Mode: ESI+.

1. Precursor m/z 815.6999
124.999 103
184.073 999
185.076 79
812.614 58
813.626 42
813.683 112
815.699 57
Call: Lipid: SM 42:1;O2 (C47H95N2O6P, [M+H]+). Sum composition; the individual chains are not resolved. Retention time: 758 s.
Assigned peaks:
- 815.699 precursor
- 184.073 C5H15NO4P+
- 124.999 C2H6O4P+

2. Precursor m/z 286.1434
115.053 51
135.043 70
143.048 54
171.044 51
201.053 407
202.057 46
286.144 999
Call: The ion is C17H20NO3+. Likely class: Benzodioxoles. Retention time: 345 s.
Assigned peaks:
- 286.144 precursor
- 201.053 C12H9O3+
- 171.044 C11H7O2+
- 143.048 C10H7O+
- 135.043 C8H7O2+
- 115.053 C9H7+

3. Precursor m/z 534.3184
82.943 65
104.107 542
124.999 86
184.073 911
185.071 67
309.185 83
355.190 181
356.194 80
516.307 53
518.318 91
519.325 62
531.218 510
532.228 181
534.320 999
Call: Ion C26H49NO8P+, likely [M+H]+ of C26H48NO8P; structure open. Likely class: Glycerophospholipids. Retention time: 344 s.
Possible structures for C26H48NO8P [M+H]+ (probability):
- CCCc1oc(CCCCCCCCC(=O)OCC(O)COP(=O)([O-])OCC[N+](C)(C)C)c(C)c1C (in silico): 0.06
- CCCc1oc(CCCCCCCCC(=O)OC(CO)COP(=O)([O-])OCC[N+](C)(C)C)c(C)c1C (in silico): 0.04
- other: 0.90
Assigned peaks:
- 534.320 precursor
- 516.307 C26H47NO7P+
- 355.190 C18H30NO4P+•
- 184.073 C5H15NO4P+
- 124.999 C2H6O4P+
- 104.107 C5H14NO+

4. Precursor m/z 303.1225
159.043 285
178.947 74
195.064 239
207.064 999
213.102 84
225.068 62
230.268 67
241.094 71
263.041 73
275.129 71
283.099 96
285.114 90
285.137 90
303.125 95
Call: The ion is C17H19O5+. Likely class: Isocoumarans. Retention time: 200 s.
Possible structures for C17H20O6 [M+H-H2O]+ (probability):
- mycophenolic acid, COc1c(C)c2c(c(O)c1CC=C(C)CCC(=O)O)C(=O)OC2: 0.30
- COc1c(CC=C(C)CCC(=O)O)c(O)c(C)c2c1C(=O)OC2: 0.10
- COc1c(C)c2c(c(O)c1CC=CCCCC(=O)O)C(=O)OC2: 0.05
- other: 0.55
Assigned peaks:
- 207.064 C11H11O4+
- 195.064 C10H11O4+
- 159.043 C10H7O2+

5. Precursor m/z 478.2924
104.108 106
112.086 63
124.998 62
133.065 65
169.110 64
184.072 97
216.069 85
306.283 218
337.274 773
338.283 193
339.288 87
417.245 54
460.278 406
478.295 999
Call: Precursor ion composition C23H45NO7P+; no structure assigned. Retention time: 418 s.
Assigned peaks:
- 478.295 precursor
- 460.278 C23H43NO6P+
- 184.072 C5H15NO4P+
- 124.998 C2H6O4P+

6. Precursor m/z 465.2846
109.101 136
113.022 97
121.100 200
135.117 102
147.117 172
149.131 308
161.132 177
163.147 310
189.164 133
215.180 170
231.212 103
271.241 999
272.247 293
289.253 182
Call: The ion is C26H41O7+. Retention time: 350 s.
Assigned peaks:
- 271.241 C20H31+
- 189.164 C14H21+
- 163.147 C12H19+
- 161.132 C12H17+
- 149.131 C11H17+
- 147.117 C11H15+
- 121.100 C9H13+
- 113.022 C5H5O3+
- 109.101 C8H13+

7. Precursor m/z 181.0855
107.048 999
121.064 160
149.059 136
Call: Ion C10H13O3+, likely [M+H]+ of C10H12O3; structure open. Retention time: 490 s.
Possible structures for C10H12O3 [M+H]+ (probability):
- Methyl 3-(4-hydroxyphenyl)propionate, COC(=O)CCc1ccc(O)cc1: 0.49
- other: 0.51
Assigned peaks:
- 149.059 C9H9O2+
- 121.064 C8H9O+
- 107.048 C7H7O+

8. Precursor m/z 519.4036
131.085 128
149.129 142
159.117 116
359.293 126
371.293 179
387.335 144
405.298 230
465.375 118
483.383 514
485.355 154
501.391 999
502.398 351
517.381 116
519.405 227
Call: The ion is C32H55O5+. Retention time: 553 s.
Assigned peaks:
- 519.405 precursor
- 502.398 C32H54O4+•
- 501.391 C32H53O4+
- 483.383 C32H51O3+
- 405.298 C25H41O4+
- 371.293 C25H39O2+
- 359.293 C24H39O2+
- 159.117 C12H15+
- 131.085 C10H11+

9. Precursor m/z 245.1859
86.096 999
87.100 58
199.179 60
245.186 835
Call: C12H24N2O3, seen as [M+H]+. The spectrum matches Leucylleucine, CC(C)CC(N)C(=O)NC(CC(C)C)C(=O)O (MSI level 2). Ambiguous: H-Leu-Ile-OH (CCC(C)C(NC(=O)C(N)CC(C)C)C(=O)O) fits too. Class: Organic acids and derivatives > Carboxylic acids and derivatives. Retention time: 118 s.
Assigned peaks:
- 245.186 precursor
- 199.179 C11H23N2O+
- 86.096 C5H12N+

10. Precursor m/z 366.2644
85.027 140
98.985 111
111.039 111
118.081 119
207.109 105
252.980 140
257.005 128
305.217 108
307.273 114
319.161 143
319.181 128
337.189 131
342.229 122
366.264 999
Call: acylcarnitine; CAR 14:3; C21H35NO4; [M+H]+. Double-bond position and branching are not determined. Retention time: 320 s.
Assigned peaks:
- 366.264 precursor
- 85.027 C4H5O2+

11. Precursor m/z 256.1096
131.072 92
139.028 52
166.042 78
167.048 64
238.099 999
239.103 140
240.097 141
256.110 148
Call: [M+H]+ of Radafaxine (C13H18ClNO2); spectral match. CC1NC(C)(C)COC1(O)c1cccc(Cl)c1 Could also be hydroxybupropion (CC(NC(C)(C)CO)C(=O)c1cccc(Cl)c1). (Oxazinanes). Retention time: 141 s.
Assigned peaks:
- 256.110 precursor
- 238.099 C13H17ClNO+
- 166.042 C9H9ClN+

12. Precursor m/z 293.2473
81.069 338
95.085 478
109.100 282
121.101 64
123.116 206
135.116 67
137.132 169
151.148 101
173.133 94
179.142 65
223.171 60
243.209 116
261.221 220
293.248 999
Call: [M+H]+ of C19H32O2. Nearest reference: FA 18:3 methyl ester; the fit is partial. Double-bond position and branching are not determined. Class: fatty acid ester. Retention time: 524 s.
Assigned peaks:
- 293.248 precursor
- 261.221 C18H29O+
- 243.209 C18H27+
- 151.148 C11H19+
- 137.132 C10H17+
- 135.116 C10H15+
- 123.116 C9H15+
- 121.101 C9H13+
- 109.100 C8H13+
- 95.085 C7H11+
- 81.069 C6H9+

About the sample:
Species: Homo sapiens
Instrument: maXis 4G
Preparation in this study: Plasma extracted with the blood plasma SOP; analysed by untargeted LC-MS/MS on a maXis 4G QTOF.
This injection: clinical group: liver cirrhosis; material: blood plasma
Dataset: Nobel twin study blood plasma
Tags: blood, serum, twins, NAFLD, Cirrhosis
Accession: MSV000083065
